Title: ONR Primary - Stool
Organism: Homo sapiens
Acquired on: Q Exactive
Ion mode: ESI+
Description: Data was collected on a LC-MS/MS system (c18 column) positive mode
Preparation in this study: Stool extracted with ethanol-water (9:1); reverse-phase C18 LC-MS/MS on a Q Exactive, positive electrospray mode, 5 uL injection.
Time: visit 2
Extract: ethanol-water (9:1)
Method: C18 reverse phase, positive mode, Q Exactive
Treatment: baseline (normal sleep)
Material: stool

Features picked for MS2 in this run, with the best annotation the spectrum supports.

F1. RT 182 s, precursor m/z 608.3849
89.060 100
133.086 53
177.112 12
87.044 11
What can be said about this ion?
C26H54O14, [M+NH4]+: HO-PEG13-OH or an isomer (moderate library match). OCCOCCOCCOCCOCCOCCOCCOCCOCCOCCOCCOCCOCCO.
Peaks:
177.112 C8H17O4+
133.086 C6H13O3+
89.060 C4H9O2+
87.044 C4H7O2+

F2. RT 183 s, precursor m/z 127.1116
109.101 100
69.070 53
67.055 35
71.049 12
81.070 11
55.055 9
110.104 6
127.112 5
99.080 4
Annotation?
Composition C8H15O+; not identified further. Confidence 1.00.
Peaks:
127.112 C8H15O+ (precursor)
109.101 C8H13+
99.080 C6H11O+
81.070 C6H9+
71.049 C4H7O+
69.070 C5H9+
67.055 C5H7+
55.055 C4H7+
Chance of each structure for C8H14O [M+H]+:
0.32 sulcatone, CC(=O)CCC=C(C)C
0.05 5-Octen-2-one, CCC=CCCC(C)=O
0.05 5-Methyl-5-hepten-2-one, CC=C(C)CCC(C)=O
0.58 other

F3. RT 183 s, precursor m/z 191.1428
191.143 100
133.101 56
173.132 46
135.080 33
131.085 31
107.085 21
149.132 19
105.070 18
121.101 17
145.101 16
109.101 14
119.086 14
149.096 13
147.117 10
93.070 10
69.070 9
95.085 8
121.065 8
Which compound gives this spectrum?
Composition C13H19O+; not identified further. Confidence 1.00.
Peaks:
191.143 C13H19O+ (precursor)
173.132 C13H17+
149.132 C11H17+
149.096 C10H13O+
147.117 C11H15+
145.101 C11H13+
135.080 C9H11O+
133.101 C10H13+
131.085 C10H11+
121.101 C9H13+
121.065 C8H9O+
119.086 C9H11+
109.101 C8H13+
107.085 C8H11+
105.070 C8H9+
95.085 C7H11+
93.070 C7H9+
69.070 C5H9+

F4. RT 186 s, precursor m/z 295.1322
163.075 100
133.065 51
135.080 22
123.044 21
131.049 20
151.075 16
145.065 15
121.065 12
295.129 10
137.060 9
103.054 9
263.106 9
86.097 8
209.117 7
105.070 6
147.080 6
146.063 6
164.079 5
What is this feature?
Composition C19H19O3+; not identified further. Confidence 0.99.
Peaks:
263.106 C18H15O2+
163.075 C10H11O2+
151.075 C9H11O2+
147.080 C10H11O+
145.065 C10H9O+
137.060 C8H9O2+
135.080 C9H11O+
133.065 C9H9O+
131.049 C9H7O+
123.044 C7H7O2+
121.065 C8H9O+
105.070 C8H9+
103.054 C8H7+

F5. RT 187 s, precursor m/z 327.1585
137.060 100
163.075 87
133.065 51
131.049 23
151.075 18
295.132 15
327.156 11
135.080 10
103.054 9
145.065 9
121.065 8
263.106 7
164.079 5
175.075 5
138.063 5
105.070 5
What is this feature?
Composition C20H23O4+; not identified further. Confidence 1.00.
Peaks:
327.156 C20H23O4+ (precursor)
295.132 C19H19O3+
263.106 C18H15O2+
175.075 C11H11O2+
163.075 C10H11O2+
151.075 C9H11O2+
145.065 C10H9O+
137.060 C8H9O2+
135.080 C9H11O+
133.065 C9H9O+
131.049 C9H7O+
121.065 C8H9O+
105.070 C8H9+
103.054 C8H7+
Chance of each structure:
0.30 Secoisolariciresinol, COc1cc(CC(CO)C(CO)Cc2ccc(O)c(OC)c2)ccc1O as [M+H-2H2O]+
0.03 COc1ccc2c(c1)CC(C1COc3ccc(OC)cc3C1)CO2 as [M+H]+
0.67 other

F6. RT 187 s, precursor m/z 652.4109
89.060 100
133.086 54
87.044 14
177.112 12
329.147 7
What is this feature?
Tentative: HO-PEG14-OH (C28H58O15, [M+NH4]+), OCCOCCOCCOCCOCCOCCOCCOCCOCCOCCOCCOCCOCCOCCO, or a close isomer.
Peaks:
177.112 C8H17O4+
133.086 C6H13O3+
89.060 C4H9O2+
87.044 C4H7O2+

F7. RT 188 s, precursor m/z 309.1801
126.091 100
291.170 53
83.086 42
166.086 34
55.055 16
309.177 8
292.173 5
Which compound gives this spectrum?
Ion formula probably C16H25N2O4+. This ion alone may not settle the call. Confidence 0.59.
Peaks:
291.170 C16H23N2O3+
166.086 C9H12NO2+
126.091 C7H12NO+
83.086 C6H11+
55.055 C4H7+

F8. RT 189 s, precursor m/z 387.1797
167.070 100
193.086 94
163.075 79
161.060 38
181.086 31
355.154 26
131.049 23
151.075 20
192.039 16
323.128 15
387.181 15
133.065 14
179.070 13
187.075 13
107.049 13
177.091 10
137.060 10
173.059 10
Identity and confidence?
Composition C22H27O6+; not identified further. Confidence 0.95.
Peaks:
387.181 C22H27O6+ (precursor)
355.154 C21H23O5+
323.128 C20H19O4+
193.086 C11H13O3+
187.075 C12H11O2+
181.086 C10H13O3+
179.070 C10H11O3+
177.091 C11H13O2+
173.059 C11H9O2+
167.070 C9H11O3+
163.075 C10H11O2+
161.060 C10H9O2+
151.075 C9H11O2+
137.060 C8H9O2+
133.065 C9H9O+
131.049 C9H7O+
107.049 C7H7O+

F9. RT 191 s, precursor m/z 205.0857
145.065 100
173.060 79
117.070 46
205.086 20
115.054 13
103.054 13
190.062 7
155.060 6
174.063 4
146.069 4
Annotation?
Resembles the [M+H-H2O]+ spectrum of Sinapyl alcohol (COc1cc(C=CCO)cc(OC)c1O, m/z 193.0859); the precursor differs by +C. Ion formula C12H13O3+.
Peaks:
205.086 C12H13O3+ (precursor)
173.060 C11H9O2+
145.065 C10H9O+
117.070 C9H9+
115.054 C9H7+
103.054 C8H7+

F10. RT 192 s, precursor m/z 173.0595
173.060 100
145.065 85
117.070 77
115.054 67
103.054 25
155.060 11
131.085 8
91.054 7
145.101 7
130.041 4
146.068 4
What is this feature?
Composition C11H9O2+; not identified further. Confidence 1.00.
Peaks:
173.060 C11H9O2+ (precursor)
145.065 C10H9O+
117.070 C9H9+
115.054 C9H7+
103.054 C8H7+
91.054 C7H7+

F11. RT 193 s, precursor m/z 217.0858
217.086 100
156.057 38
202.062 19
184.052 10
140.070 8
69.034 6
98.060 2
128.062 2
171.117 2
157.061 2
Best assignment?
Composition C13H13O3+; not identified further. Confidence 1.00.
Peaks:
217.086 C13H13O3+ (precursor)
202.062 C12H10O3+•
184.052 C12H8O2+•
156.057 C11H8O+•
69.034 C4H5O+
Chance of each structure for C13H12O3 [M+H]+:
0.14 COc1ccc2ccccc(=O)c2c1OC (in silico)
0.86 other

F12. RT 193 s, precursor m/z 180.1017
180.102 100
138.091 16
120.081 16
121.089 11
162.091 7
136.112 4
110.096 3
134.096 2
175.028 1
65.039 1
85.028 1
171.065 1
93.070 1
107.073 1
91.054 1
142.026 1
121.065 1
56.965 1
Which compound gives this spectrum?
Composition C10H14NO2+; not identified further. Confidence 0.96.
Peaks:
180.102 C10H14NO2+ (precursor)
162.091 C10H12NO+
138.091 C8H12NO+
136.112 C9H14N+
134.096 C9H12N+
121.089 C8H11N+•
121.065 C8H9O+
120.081 C8H10N+
110.096 C7H12N+
93.070 C7H9+
91.054 C7H7+
85.028 C4H5O2+
65.039 C5H5+

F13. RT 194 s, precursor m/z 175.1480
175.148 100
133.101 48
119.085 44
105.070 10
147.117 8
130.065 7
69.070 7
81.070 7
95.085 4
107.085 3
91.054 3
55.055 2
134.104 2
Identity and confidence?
Composition C13H19+; not identified further. Confidence 1.00.
Peaks:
175.148 C13H19+ (precursor)
147.117 C11H15+
133.101 C10H13+
119.085 C9H11+
107.085 C8H11+
105.070 C8H9+
95.085 C7H11+
91.054 C7H7+
81.070 C6H9+
69.070 C5H9+
55.055 C4H7+
Chance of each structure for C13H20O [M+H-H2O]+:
0.12 2,5,5-trimethyl-1,3,6,7-tetrahydronaphthalen-2-ol, CC1(O)CC=C2C(=CCCC2(C)C)C1
0.03 CC1=CC2=CC(O)CC(C)(C)C2CC1 (in silico)
0.85 other

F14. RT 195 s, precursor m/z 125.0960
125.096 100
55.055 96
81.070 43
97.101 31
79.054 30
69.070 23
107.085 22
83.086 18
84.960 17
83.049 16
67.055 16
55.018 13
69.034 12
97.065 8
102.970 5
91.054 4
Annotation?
Composition C8H13O+; not identified further. Confidence 1.00.
Peaks:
125.096 C8H13O+ (precursor)
107.085 C8H11+
97.101 C7H13+
97.065 C6H9O+
91.054 C7H7+
83.086 C6H11+
83.049 C5H7O+
81.070 C6H9+
79.054 C6H7+
69.070 C5H9+
69.034 C4H5O+
67.055 C5H7+
55.055 C4H7+
55.018 C3H3O+

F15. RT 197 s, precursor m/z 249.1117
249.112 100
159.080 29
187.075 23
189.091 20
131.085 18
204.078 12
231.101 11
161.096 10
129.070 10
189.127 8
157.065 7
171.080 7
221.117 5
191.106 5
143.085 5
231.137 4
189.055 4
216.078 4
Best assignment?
Composition C14H17O4+; not identified further. Confidence 1.00.
Peaks:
249.112 C14H17O4+ (precursor)
231.101 C14H15O3+
221.117 C13H17O3+
216.078 C13H12O3+•
204.078 C12H12O3+•
191.106 C12H15O2+
189.091 C12H13O2+
189.055 C11H9O3+
187.075 C12H11O2+
171.080 C12H11O+
161.096 C11H13O+
159.080 C11H11O+
157.065 C11H9O+
143.085 C11H11+
131.085 C10H11+
129.070 C10H9+

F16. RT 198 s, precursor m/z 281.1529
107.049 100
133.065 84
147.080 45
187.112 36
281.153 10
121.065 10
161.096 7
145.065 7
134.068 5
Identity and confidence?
Composition C19H21O2+; not identified further. Confidence 0.98.
Peaks:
281.153 C19H21O2+ (precursor)
187.112 C13H15O+
161.096 C11H13O+
147.080 C10H11O+
145.065 C10H9O+
133.065 C9H9O+
121.065 C8H9O+
107.049 C7H7O+

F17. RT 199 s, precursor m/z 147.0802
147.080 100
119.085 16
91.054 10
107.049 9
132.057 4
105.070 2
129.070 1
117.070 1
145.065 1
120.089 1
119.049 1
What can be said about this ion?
Composition C10H11O+; not identified further. Confidence 1.00.
Peaks:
147.080 C10H11O+ (precursor)
132.057 C9H8O+•
129.070 C10H9+
119.085 C9H11+
119.049 C8H7O+
117.070 C9H9+
107.049 C7H7O+
105.070 C8H9+
91.054 C7H7+

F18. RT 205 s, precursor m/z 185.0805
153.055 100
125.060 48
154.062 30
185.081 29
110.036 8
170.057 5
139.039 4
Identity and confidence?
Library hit: 3,4,5-Trimethoxyphenol; C9H12O4; [M+H]+; COc1cc(O)cc(OC)c1OC. (Benzenoids / Phenols).
Peaks:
185.081 C9H13O4+ (precursor)
154.062 C8H10O3+•
153.055 C8H9O3+
139.039 C7H7O3+
125.060 C7H9O2+

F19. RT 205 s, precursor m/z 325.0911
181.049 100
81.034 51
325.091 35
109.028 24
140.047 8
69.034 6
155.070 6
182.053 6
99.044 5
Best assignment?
Composition C15H17O8+; not identified further. Confidence 0.98.
Peaks:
325.091 C15H17O8+ (precursor)
181.049 C9H9O4+
155.070 C8H11O3+
109.028 C6H5O2+
99.044 C5H7O2+
81.034 C5H5O+
69.034 C4H5O+
Chance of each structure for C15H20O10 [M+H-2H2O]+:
0.28 COc1cc(C(=O)OCC2OC(O)C(O)C(O)C2O)cc(OC)c1O
0.72 other

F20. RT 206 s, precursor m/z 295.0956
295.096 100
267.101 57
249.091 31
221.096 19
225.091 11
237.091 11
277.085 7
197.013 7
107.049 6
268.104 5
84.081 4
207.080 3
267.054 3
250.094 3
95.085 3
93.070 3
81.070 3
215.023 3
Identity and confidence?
Composition C18H15O4+; not identified further. Confidence 1.00.
Peaks:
295.096 C18H15O4+ (precursor)
277.085 C18H13O3+
267.101 C17H15O3+
249.091 C17H13O2+
237.091 C16H13O2+
225.091 C15H13O2+
221.096 C16H13O+
207.080 C15H11O+
107.049 C7H7O+
93.070 C7H9+
81.070 C6H9+

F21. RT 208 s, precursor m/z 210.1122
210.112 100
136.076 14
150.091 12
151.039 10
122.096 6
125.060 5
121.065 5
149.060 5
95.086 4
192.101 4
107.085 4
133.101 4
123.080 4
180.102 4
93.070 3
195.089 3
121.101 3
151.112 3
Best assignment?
Composition C11H16NO3+; not identified further. Confidence 0.99.
Peaks:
210.112 C11H16NO3+ (precursor)
195.089 C10H13NO3+•
192.101 C11H14NO2+
180.102 C10H14NO2+
151.112 C10H15O+
151.039 C8H7O3+
150.091 C9H12NO+
149.060 C9H9O2+
136.076 C8H10NO+
133.101 C10H13+
125.060 C7H9O2+
123.080 C8H11O+
122.096 C8H12N+
121.101 C9H13+
121.065 C8H9O+
107.085 C8H11+
95.086 C7H11+
93.070 C7H9+

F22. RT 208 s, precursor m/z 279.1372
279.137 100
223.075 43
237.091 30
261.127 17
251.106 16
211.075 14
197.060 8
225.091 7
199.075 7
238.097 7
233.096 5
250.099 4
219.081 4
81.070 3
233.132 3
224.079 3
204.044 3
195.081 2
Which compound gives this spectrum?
Composition C19H19O2+; not identified further. Confidence 1.00.
Peaks:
279.137 C19H19O2+ (precursor)
261.127 C19H17O+
251.106 C17H15O2+
237.091 C16H13O2+
233.132 C18H17+
233.096 C17H13O+
225.091 C15H13O2+
223.075 C15H11O2+
219.081 C16H11O+
211.075 C14H11O2+
199.075 C13H11O2+
197.060 C13H9O2+
195.081 C14H11O+
81.070 C6H9+

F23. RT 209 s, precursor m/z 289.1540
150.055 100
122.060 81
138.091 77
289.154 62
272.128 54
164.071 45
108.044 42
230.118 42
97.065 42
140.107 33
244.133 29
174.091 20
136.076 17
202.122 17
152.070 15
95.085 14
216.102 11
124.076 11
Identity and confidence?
Composition C16H21N2O3+; not identified further. Confidence 0.99.
Peaks:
289.154 C16H21N2O3+ (precursor)
272.128 C16H18NO3+
244.133 C15H18NO2+
230.118 C14H16NO2+
216.102 C13H14NO2+
202.122 C13H16NO+
174.091 C11H12NO+
164.071 C9H10NO2+
152.070 C8H10NO2+
150.055 C8H8NO2+
140.107 C8H14NO+
138.091 C8H12NO+
136.076 C8H10NO+
124.076 C7H10NO+
122.060 C7H8NO+
108.044 C6H6NO+
97.065 C6H9O+
95.085 C7H11+

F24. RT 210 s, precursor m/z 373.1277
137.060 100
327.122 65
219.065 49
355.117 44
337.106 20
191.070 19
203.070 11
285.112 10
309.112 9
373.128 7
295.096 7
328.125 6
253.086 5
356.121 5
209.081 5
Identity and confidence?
Composition C20H21O7+; not identified further. Confidence 1.00.
Peaks:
373.128 C20H21O7+ (precursor)
355.117 C20H19O6+
337.106 C20H17O5+
327.122 C19H19O5+
309.112 C19H17O4+
295.096 C18H15O4+
285.112 C17H17O4+
253.086 C16H13O3+
219.065 C12H11O4+
209.081 C11H13O4+
203.070 C12H11O3+
191.070 C11H11O3+
137.060 C8H9O2+

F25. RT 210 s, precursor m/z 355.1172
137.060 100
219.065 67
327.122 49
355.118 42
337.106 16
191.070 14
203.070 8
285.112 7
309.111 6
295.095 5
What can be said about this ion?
Composition C20H19O6+; not identified further. Confidence 0.99.
Peaks:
355.118 C20H19O6+ (precursor)
337.106 C20H17O5+
327.122 C19H19O5+
309.111 C19H17O4+
295.095 C18H15O4+
285.112 C17H17O4+
219.065 C12H11O4+
203.070 C12H11O3+
191.070 C11H11O3+
137.060 C8H9O2+

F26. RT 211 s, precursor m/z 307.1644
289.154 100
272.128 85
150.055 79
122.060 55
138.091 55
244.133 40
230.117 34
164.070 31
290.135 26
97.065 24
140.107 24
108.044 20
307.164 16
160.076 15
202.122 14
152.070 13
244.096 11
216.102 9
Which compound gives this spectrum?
Composition C16H23N2O4+; not identified further. Confidence 0.98.
Peaks:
307.164 C16H23N2O4+ (precursor)
289.154 C16H21N2O3+
272.128 C16H18NO3+
244.133 C15H18NO2+
244.096 C14H14NO3+
230.117 C14H16NO2+
216.102 C13H14NO2+
202.122 C13H16NO+
164.070 C9H10NO2+
160.076 C10H10NO+
152.070 C8H10NO2+
150.055 C8H8NO2+
140.107 C8H14NO+
138.091 C8H12NO+
122.060 C7H8NO+
108.044 C6H6NO+
97.065 C6H9O+

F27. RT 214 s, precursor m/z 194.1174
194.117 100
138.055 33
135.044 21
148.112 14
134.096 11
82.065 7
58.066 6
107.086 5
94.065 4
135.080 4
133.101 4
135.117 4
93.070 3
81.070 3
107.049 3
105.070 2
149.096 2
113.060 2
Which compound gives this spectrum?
C11H16NO2+; most likely C11H15NO2 as [M+H]+. No structure assigned. Confidence 0.86.
Peaks:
194.117 C11H16NO2+ (precursor)
149.096 C10H13O+
148.112 C10H14N+
138.055 C7H8NO2+
135.117 C10H15+
135.080 C9H11O+
135.044 C8H7O2+
134.096 C9H12N+
133.101 C10H13+
113.060 C6H9O2+
107.086 C8H11+
107.049 C7H7O+
105.070 C8H9+
94.065 C6H8N+
93.070 C7H9+
82.065 C5H8N+
81.070 C6H9+
58.066 C3H8N+
Chance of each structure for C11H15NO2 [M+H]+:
0.15 Isobutamben, CC(C)COC(=O)c1ccc(N)cc1
0.85 other

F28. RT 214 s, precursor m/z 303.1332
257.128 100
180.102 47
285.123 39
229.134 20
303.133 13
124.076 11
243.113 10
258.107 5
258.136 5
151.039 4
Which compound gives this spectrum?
C16H19N2O4+; most likely C16H18N2O4 as [M+H]+. No structure assigned. Confidence 0.92.
Peaks:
303.133 C16H19N2O4+ (precursor)
285.123 C16H17N2O3+
257.128 C15H17N2O2+
243.113 C14H15N2O2+
229.134 C14H17N2O+
180.102 C10H14NO2+
151.039 C8H7O3+
124.076 C7H10NO+
Chance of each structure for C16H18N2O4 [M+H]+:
0.17 C=CC1=C(C)C(=CC2=C(C)C(CCC(=O)O)C(=O)N2)NC1=O
0.83 other

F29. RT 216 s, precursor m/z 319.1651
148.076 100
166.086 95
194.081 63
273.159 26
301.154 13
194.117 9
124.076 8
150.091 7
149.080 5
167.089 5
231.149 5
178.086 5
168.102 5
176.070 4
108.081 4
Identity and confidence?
C17H23N2O4+; most likely C17H22N2O4 as [M+H]+. No structure assigned. Confidence 0.96.
Peaks:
301.154 C17H21N2O3+
273.159 C16H21N2O2+
231.149 C14H19N2O+
194.117 C11H16NO2+
194.081 C10H12NO3+
178.086 C10H12NO2+
176.070 C10H10NO2+
168.102 C9H14NO2+
166.086 C9H12NO2+
150.091 C9H12NO+
148.076 C9H10NO+
124.076 C7H10NO+
108.081 C7H10N+
